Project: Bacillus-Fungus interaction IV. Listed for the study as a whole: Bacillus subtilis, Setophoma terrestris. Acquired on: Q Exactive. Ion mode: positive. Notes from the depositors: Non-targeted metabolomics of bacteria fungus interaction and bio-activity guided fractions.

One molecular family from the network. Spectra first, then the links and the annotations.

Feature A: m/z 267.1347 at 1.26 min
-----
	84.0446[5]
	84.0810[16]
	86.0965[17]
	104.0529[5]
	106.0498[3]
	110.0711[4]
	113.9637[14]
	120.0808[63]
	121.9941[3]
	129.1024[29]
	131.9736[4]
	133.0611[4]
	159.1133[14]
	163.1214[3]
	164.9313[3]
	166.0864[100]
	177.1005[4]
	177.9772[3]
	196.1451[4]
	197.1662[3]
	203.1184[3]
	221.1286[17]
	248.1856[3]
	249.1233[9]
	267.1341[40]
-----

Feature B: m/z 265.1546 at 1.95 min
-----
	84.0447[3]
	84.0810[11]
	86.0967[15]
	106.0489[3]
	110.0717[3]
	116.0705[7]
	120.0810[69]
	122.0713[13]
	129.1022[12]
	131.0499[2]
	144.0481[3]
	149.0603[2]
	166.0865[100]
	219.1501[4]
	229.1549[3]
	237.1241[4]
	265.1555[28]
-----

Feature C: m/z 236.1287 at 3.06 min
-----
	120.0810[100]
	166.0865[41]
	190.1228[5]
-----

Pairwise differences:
C to B: +29.0259, +CH3N
B to A: +1.9801, +O -CH2

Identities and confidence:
C: Neutral formula C13H17NO3 ([M+H]+); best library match Phe-C4:0, SMILES CCCC(=O)NC(Cc1ccccc1)C(=O)O.
B: Ion formula C14H21N2O3+; adduct and structure open. Likely class: Carboxylic acids and derivatives.
A: Ion formula C13H19N2O4+; adduct and structure open. Likely class: Carboxylic acids and derivatives.
